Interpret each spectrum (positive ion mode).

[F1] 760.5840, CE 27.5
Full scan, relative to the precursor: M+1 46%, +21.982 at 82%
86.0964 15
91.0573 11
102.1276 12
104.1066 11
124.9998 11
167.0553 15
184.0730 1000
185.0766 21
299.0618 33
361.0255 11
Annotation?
PC 34:1, C42H82NO8P, [M+H]+; phosphatidylcholine by its class-specific fragments. Elutes at 1564 s.

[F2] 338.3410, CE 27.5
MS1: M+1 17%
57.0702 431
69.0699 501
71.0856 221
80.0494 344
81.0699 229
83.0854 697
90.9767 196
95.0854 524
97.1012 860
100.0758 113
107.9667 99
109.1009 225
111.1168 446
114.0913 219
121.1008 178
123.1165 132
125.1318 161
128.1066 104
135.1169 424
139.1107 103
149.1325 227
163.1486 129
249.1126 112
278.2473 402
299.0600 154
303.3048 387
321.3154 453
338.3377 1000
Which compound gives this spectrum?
Tentative: FA 22:1 amide (C22H43NO, [M+H]+). Compound class: fatty acid amide. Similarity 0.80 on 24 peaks. Elutes at 1556 s.
Annotated peaks: 338.3377 = C22H44NO+ (precursor) | 321.3154 = C22H41O+ | 303.3048 = C22H39+ | 163.1486 = C12H19+ | 149.1325 = C11H17+ | 139.1107 = C9H15O+ | 135.1169 = C10H15+ | 128.1066 = C7H14NO+ | 125.1318 = C9H17+ | 123.1165 = C9H15+ | 121.1008 = C9H13+ | 114.0913 = C6H12NO+ | 111.1168 = C8H15+ | 109.1009 = C8H13+ | 100.0758 = C5H10NO+ | 97.1012 = C7H13+ | 95.0854 = C7H11+ | 83.0854 = C6H11+ | 81.0699 = C6H9+ | 71.0856 = C5H11+ | 69.0699 = C5H9+ | 57.0702 = C4H9+

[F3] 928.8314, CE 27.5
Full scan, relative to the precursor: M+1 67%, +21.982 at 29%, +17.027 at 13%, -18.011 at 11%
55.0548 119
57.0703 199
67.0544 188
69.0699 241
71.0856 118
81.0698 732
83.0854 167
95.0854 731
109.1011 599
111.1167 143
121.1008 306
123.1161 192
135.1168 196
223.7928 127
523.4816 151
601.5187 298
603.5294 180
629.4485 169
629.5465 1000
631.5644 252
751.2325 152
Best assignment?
triacylglycerol; TG 56:4; C59H106O6; [M+NH4]+. Elutes at 1560 s.
Annotated peaks: 631.5644 = C41H75O4+ | 601.5187 = C39H69O4+ | 135.1168 = C10H15+ | 123.1161 = C9H15+ | 121.1008 = C9H13+ | 111.1167 = C8H15+ | 109.1011 = C8H13+ | 95.0854 = C7H11+ | 83.0854 = C6H11+ | 81.0698 = C6H9+ | 71.0856 = C5H11+ | 69.0699 = C5H9+ | 67.0544 = C5H7+ | 57.0703 = C4H9+ | 55.0548 = C4H7+

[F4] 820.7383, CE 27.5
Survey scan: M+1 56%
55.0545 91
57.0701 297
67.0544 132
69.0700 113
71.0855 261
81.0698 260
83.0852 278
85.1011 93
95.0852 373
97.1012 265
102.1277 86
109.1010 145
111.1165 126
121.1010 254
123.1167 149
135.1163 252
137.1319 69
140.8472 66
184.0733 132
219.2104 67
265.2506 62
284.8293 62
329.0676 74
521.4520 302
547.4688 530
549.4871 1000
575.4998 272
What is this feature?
[M+NH4]+ of TG 48:2, C51H94O6 (rule-based lipid annotation). Elutes at 1565 s.
Annotated peaks: 549.4871 = C35H65O4+ | 219.2104 = C16H27+ | 137.1319 = C10H17+ | 135.1163 = C10H15+ | 123.1167 = C9H15+ | 121.1010 = C9H13+ | 111.1165 = C8H15+ | 109.1010 = C8H13+ | 102.1277 = C6H16N+ | 97.1012 = C7H13+ | 95.0852 = C7H11+ | 85.1011 = C6H13+ | 83.0852 = C6H11+ | 81.0698 = C6H9+ | 71.0855 = C5H11+ | 69.0700 = C5H9+ | 67.0544 = C5H7+ | 57.0701 = C4H9+ | 55.0545 = C4H7+

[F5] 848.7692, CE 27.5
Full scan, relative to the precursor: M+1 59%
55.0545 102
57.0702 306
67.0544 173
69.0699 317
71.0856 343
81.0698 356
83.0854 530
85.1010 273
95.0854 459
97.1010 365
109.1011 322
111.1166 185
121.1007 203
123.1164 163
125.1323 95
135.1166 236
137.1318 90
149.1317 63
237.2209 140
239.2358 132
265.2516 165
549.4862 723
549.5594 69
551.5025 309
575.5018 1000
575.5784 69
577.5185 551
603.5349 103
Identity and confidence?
triacylglycerol; TG 50:2; C53H98O6; [M+NH4]+. Elutes at 1558 s.
Annotated peaks: 603.5349 = C39H71O4+ | 577.5185 = C37H69O4+ | 575.5018 = C37H67O4+ | 551.5025 = C35H67O4+ | 549.5594 = C37H73O2+ | 549.4862 = C35H65O4+ | 265.2516 = C18H33O+ | 239.2358 = C16H31O+ | 237.2209 = C16H29O+ | 149.1317 = C11H17+ | 137.1318 = C10H17+ | 135.1166 = C10H15+ | 125.1323 = C9H17+ | 123.1164 = C9H15+ | 121.1007 = C9H13+ | 111.1166 = C8H15+ | 109.1011 = C8H13+ | 97.1010 = C7H13+ | 95.0854 = C7H11+ | 85.1010 = C6H13+ | 83.0854 = C6H11+ | 81.0698 = C6H9+ | 71.0856 = C5H11+ | 69.0699 = C5H9+ | 67.0544 = C5H7+ | 57.0702 = C4H9+ | 55.0545 = C4H7+

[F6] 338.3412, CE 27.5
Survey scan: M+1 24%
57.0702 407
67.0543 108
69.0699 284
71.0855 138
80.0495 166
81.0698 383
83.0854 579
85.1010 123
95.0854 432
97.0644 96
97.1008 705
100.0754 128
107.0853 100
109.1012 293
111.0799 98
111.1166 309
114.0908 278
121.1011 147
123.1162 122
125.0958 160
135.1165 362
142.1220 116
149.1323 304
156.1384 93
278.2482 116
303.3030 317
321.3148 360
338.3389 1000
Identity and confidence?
FA 22:1 amide, C22H43NO, [M+H]+ (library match). Belongs to fatty acid amide. Elutes at 1567 s.
Annotated peaks: 338.3389 = C22H44NO+ (precursor) | 321.3148 = C22H41O+ | 156.1384 = C9H18NO+ | 149.1323 = C11H17+ | 142.1220 = C8H16NO+ | 135.1165 = C10H15+ | 125.0958 = C8H13O+ | 123.1162 = C9H15+ | 121.1011 = C9H13+ | 114.0908 = C6H12NO+ | 111.1166 = C8H15+ | 111.0799 = C7H11O+ | 109.1012 = C8H13+ | 107.0853 = C8H11+ | 100.0754 = C5H10NO+ | 97.1008 = C7H13+ | 97.0644 = C6H9O+ | 95.0854 = C7H11+ | 85.1010 = C6H13+ | 83.0854 = C6H11+ | 81.0698 = C6H9+ | 71.0855 = C5H11+ | 69.0699 = C5H9+ | 67.0543 = C5H7+ | 57.0702 = C4H9+

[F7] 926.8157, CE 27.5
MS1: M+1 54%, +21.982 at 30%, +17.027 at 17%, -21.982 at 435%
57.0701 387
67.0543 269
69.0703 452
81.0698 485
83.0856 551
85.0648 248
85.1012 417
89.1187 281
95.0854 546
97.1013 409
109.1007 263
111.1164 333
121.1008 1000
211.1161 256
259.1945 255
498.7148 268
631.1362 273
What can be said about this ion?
Likely formula C59H104O6 ([M+NH4]+, ion C59H108NO6+). Likely class: Glycerolipids. Confidence 0.99. Elutes at 1563 s.
Annotated peaks: 121.1008 = C9H13+ | 111.1164 = C8H15+ | 109.1007 = C8H13+ | 97.1013 = C7H13+ | 95.0854 = C7H11+ | 85.1012 = C6H13+ | 85.0648 = C5H9O+ | 83.0856 = C6H11+ | 81.0698 = C6H9+ | 69.0703 = C5H9+ | 67.0543 = C5H7+ | 57.0701 = C4H9+

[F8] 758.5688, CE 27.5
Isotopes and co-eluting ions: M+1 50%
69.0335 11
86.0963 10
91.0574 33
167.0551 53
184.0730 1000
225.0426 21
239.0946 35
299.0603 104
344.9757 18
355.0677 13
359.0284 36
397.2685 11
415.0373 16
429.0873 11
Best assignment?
PC 34:2, C42H80NO8P, [M+H]+; phosphatidylcholine by its class-specific fragments. Elutes at 1564 s.

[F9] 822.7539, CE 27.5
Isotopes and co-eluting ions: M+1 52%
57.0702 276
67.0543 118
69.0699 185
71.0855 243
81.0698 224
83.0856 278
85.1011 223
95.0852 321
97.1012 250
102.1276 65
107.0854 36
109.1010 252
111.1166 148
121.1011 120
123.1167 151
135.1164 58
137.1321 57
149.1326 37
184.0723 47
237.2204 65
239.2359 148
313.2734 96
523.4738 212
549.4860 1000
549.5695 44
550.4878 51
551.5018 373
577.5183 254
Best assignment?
triacylglycerol; TG 48:1; C51H96O6; [M+NH4]+. Elutes at 1566 s.
Annotated peaks: 577.5183 = C37H69O4+ | 551.5018 = C35H67O4+ | 549.4860 = C35H65O4+ | 313.2734 = C19H37O3+ | 239.2359 = C16H31O+ | 237.2204 = C16H29O+ | 137.1321 = C10H17+ | 135.1164 = C10H15+ | 123.1167 = C9H15+ | 121.1011 = C9H13+ | 111.1166 = C8H15+ | 109.1010 = C8H13+ | 102.1276 = C6H16N+ | 97.1012 = C7H13+ | 95.0852 = C7H11+ | 85.1011 = C6H13+ | 83.0856 = C6H11+ | 81.0698 = C6H9+ | 71.0855 = C5H11+ | 69.0699 = C5H9+ | 67.0543 = C5H7+ | 57.0702 = C4H9+

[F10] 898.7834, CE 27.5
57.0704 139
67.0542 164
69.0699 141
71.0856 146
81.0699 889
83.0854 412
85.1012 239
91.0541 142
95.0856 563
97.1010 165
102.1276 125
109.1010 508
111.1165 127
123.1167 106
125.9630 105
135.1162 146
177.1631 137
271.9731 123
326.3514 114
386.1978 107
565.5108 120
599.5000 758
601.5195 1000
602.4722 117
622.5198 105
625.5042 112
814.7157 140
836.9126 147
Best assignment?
Likely formula C57H100O6 ([M+NH4]+, ion C57H104NO6+). Likely class: Glycerolipids. Confidence 0.93. Elutes at 1556 s.
Annotated peaks: 814.7157 = C56H94O3+• | 625.5042 = C40H67NO4+• | 601.5195 = C39H69O4+ | 177.1631 = C13H21+ | 135.1162 = C10H15+ | 123.1167 = C9H15+ | 111.1165 = C8H15+ | 109.1010 = C8H13+ | 97.1010 = C7H13+ | 95.0856 = C7H11+ | 91.0541 = C7H7+ | 85.1012 = C6H13+ | 83.0854 = C6H11+ | 81.0699 = C6H9+ | 71.0856 = C5H11+ | 69.0699 = C5H9+ | 67.0542 = C5H7+ | 57.0704 = C4H9+

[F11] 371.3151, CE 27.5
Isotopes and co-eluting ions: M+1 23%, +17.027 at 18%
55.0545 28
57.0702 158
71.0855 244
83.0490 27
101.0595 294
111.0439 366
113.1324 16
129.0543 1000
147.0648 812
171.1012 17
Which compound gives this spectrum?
Di(2-ethylhexyl) adipate, C22H42O4, [M+H]+, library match (level 2). SMILES CCCCC(CC)COC(=O)CCCCC(=O)OCC(CC)CCCC. Class: Lipids and lipid-like molecules / Fatty Acyls. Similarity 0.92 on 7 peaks. Elutes at 1559 s.
Annotated peaks: 147.0648 = C6H11O4+ | 129.0543 = C6H9O3+ | 111.0439 = C6H7O2+ | 101.0595 = C5H9O2+ | 71.0855 = C5H11+ | 57.0702 = C4H9+ from *CCCC | 55.0545 = C4H7+

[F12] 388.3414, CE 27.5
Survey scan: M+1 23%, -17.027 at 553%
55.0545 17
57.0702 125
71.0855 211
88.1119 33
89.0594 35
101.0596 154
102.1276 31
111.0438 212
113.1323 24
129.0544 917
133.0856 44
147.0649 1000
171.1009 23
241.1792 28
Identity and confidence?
The ion is C22H46NO4+. Likely class: Fatty Acyls. Confidence 1.00. Elutes at 1555 s.
Annotated peaks: 147.0649 = C6H11O4+ | 129.0544 = C6H9O3+ | 111.0438 = C6H7O2+ | 101.0596 = C5H9O2+ | 71.0855 = C5H11+ | 57.0702 = C4H9+

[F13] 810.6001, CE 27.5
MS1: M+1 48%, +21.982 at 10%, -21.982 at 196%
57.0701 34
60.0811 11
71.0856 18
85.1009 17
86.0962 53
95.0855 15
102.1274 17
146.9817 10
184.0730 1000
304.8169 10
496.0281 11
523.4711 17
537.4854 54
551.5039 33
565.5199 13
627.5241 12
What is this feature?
[M+H]+ of PC 38:4, C46H84NO8P (rule-based lipid annotation). Elutes at 1564 s.
Annotated peaks: 537.4854 = C34H65O4+ | 86.0962 = C5H12N+

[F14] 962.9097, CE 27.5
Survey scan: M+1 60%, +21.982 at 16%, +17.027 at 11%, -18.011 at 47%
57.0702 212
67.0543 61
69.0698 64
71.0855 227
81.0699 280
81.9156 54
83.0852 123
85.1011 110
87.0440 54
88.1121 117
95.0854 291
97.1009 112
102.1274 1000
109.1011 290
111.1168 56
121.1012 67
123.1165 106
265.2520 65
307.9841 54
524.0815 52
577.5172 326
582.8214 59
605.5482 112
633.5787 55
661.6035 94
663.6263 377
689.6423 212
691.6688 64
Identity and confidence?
The ion is C61H120NO6+. Likely class: Glycerolipids. Confidence 0.99. Elutes at 1565 s.
Annotated peaks: 689.6423 = C45H85O4+ | 663.6263 = C43H83O4+ | 633.5787 = C41H77O4+ | 605.5482 = C39H73O4+ | 577.5172 = C37H69O4+ | 265.2520 = C18H33O+ | 123.1165 = C9H15+ | 121.1012 = C9H13+ | 111.1168 = C8H15+ | 109.1011 = C8H13+ | 97.1009 = C7H13+ | 95.0854 = C7H11+ | 87.0440 = C4H7O2+ | 85.1011 = C6H13+ | 83.0852 = C6H11+ | 81.0699 = C6H9+ | 71.0855 = C5H11+ | 69.0698 = C5H9+ | 67.0543 = C5H7+ | 57.0702 = C4H9+

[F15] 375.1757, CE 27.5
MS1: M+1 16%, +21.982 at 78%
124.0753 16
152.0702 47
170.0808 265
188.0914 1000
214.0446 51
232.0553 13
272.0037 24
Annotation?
The ion is C16H27N2O8+. Confidence 0.97. Elutes at 1562 s.
Annotated peaks: 188.0914 = C8H14NO4+ | 170.0808 = C8H12NO3+ | 152.0702 = C8H10NO2+

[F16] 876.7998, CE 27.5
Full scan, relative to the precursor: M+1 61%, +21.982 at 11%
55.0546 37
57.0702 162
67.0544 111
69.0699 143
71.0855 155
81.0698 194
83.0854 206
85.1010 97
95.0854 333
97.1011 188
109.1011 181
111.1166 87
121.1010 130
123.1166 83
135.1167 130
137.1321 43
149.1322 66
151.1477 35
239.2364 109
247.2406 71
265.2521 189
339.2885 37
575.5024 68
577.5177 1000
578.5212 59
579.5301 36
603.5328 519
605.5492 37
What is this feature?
Level 3: TG 52:2 | C55H102O6 | [M+NH4]+. Elutes at 1557 s.
Annotated peaks: 603.5328 = C39H71O4+ | 577.5177 = C37H69O4+ | 575.5024 = C37H67O4+ | 265.2521 = C18H33O+ | 239.2364 = C16H31O+ | 149.1322 = C11H17+ | 137.1321 = C10H17+ | 135.1167 = C10H15+ | 123.1166 = C9H15+ | 121.1010 = C9H13+ | 111.1166 = C8H15+ | 109.1011 = C8H13+ | 97.1011 = C7H13+ | 95.0854 = C7H11+ | 85.1010 = C6H13+ | 83.0854 = C6H11+ | 81.0698 = C6H9+ | 71.0855 = C5H11+ | 69.0699 = C5H9+ | 67.0544 = C5H7+ | 57.0702 = C4H9+

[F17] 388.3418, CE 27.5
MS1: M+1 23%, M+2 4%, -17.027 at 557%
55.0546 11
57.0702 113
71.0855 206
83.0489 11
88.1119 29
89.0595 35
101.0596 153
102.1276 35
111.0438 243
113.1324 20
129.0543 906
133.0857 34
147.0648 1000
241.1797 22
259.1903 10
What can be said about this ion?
The ion is C22H46NO4+. Likely class: Fatty Acyls. Confidence 1.00. Elutes at 1566 s.
Annotated peaks: 147.0648 = C6H11O4+ | 129.0543 = C6H9O3+ | 111.0438 = C6H7O2+ | 101.0596 = C5H9O2+ | 71.0855 = C5H11+ | 57.0702 = C4H9+

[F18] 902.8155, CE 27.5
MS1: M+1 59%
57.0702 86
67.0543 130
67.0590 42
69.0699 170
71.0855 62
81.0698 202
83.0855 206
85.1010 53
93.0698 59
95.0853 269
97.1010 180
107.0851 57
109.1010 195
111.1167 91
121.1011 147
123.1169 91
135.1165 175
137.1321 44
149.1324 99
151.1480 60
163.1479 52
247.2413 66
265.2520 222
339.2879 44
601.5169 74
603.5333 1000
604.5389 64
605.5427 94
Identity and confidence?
[M+NH4]+ of TG 54:3, C57H104O6 (rule-based lipid annotation). Elutes at 1563 s.
Annotated peaks: 603.5333 = C39H71O4+ | 601.5169 = C39H69O4+ | 339.2879 = C21H39O3+ | 265.2520 = C18H33O+ | 247.2413 = C18H31+ | 163.1479 = C12H19+ | 151.1480 = C11H19+ | 149.1324 = C11H17+ | 137.1321 = C10H17+ | 135.1165 = C10H15+ | 123.1169 = C9H15+ | 121.1011 = C9H13+ | 111.1167 = C8H15+ | 109.1010 = C8H13+ | 107.0851 = C8H11+ | 97.1010 = C7H13+ | 95.0853 = C7H11+ | 93.0698 = C7H9+ | 85.1010 = C6H13+ | 83.0855 = C6H11+ | 81.0698 = C6H9+ | 71.0855 = C5H11+ | 69.0699 = C5H9+ | 67.0543 = C5H7+ | 57.0702 = C4H9+

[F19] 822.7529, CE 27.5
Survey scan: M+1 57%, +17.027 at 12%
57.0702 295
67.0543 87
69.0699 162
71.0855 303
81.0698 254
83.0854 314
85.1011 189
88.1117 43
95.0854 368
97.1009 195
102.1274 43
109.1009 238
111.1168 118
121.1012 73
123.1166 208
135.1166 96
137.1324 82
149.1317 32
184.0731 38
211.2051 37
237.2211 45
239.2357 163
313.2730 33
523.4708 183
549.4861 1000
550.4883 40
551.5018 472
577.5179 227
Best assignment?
Level 3: TG 48:1 | C51H96O6 | [M+NH4]+. Elutes at 1555 s.
Annotated peaks: 577.5179 = C37H69O4+ | 551.5018 = C35H67O4+ | 549.4861 = C35H65O4+ | 523.4708 = C33H63O4+ | 239.2357 = C16H31O+ | 237.2211 = C16H29O+ | 137.1324 = C10H17+ | 135.1166 = C10H15+ | 123.1166 = C9H15+ | 121.1012 = C9H13+ | 111.1168 = C8H15+ | 109.1009 = C8H13+ | 102.1274 = C6H16N+ | 97.1009 = C7H13+ | 95.0854 = C7H11+ | 88.1117 = C5H14N+ | 85.1011 = C6H13+ | 83.0854 = C6H11+ | 81.0698 = C6H9+ | 71.0855 = C5H11+ | 69.0699 = C5H9+ | 67.0543 = C5H7+ | 57.0702 = C4H9+

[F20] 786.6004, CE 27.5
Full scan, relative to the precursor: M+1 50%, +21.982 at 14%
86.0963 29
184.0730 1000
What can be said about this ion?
The ion is C44H85NO8P+. Likely class: Glycerophospholipids. Confidence 1.00. Elutes at 1562 s.

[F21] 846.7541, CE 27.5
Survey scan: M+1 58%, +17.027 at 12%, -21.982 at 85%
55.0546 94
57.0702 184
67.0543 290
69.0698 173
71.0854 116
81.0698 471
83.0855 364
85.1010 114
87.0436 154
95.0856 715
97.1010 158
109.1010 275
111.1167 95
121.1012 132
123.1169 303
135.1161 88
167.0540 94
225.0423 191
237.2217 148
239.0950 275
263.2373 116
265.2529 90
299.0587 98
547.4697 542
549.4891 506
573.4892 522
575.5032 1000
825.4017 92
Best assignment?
Lipid: TG 50:3 (C53H96O6, [M+NH4]+). Elutes at 1564 s.
Annotated peaks: 575.5032 = C37H67O4+ | 547.4697 = C35H63O4+ | 265.2529 = C18H33O+ | 263.2373 = C18H31O+ | 237.2217 = C16H29O+ | 167.0540 = C5H11O6+ | 135.1161 = C10H15+ | 123.1169 = C9H15+ | 121.1012 = C9H13+ | 111.1167 = C8H15+ | 109.1010 = C8H13+ | 97.1010 = C7H13+ | 95.0856 = C7H11+ | 87.0436 = C4H7O2+ | 85.1010 = C6H13+ | 83.0855 = C6H11+ | 81.0698 = C6H9+ | 71.0854 = C5H11+ | 69.0698 = C5H9+ | 67.0543 = C5H7+ | 57.0702 = C4H9+ | 55.0546 = C4H7+

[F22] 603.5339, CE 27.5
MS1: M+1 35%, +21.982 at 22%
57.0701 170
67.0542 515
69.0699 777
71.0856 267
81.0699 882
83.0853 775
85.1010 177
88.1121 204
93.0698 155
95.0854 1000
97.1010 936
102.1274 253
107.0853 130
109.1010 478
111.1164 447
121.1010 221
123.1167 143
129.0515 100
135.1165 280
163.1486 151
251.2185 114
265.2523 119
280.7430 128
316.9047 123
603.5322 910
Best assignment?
Likely formula C39H72O5 ([M+H-H2O]+, ion C39H71O4+). Likely class: Glycerolipids. Confidence 0.92. Elutes at 1557 s.
Annotated peaks: 603.5322 = C39H71O4+ (precursor) | 265.2523 = C18H33O+ | 163.1486 = C12H19+ | 135.1165 = C10H15+ | 123.1167 = C9H15+ | 121.1010 = C9H13+ | 111.1164 = C8H15+ | 109.1010 = C8H13+ | 107.0853 = C8H11+ | 97.1010 = C7H13+ | 95.0854 = C7H11+ | 93.0698 = C7H9+ | 85.1010 = C6H13+ | 83.0853 = C6H11+ | 81.0699 = C6H9+ | 71.0856 = C5H11+ | 69.0699 = C5H9+ | 67.0542 = C5H7+ | 57.0701 = C4H9+

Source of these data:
MS platform: Thermo Q Exactive Orbitrap
Sample: run type: pooled QC; method: positive mode; material: Heart; treatment: Control Diet; chromatography: Reversed phase; Imtakt Cadenza CD-C18 (150 x 2.1mm, 3um); genotype: CHCHD10 S55L Het
Dataset: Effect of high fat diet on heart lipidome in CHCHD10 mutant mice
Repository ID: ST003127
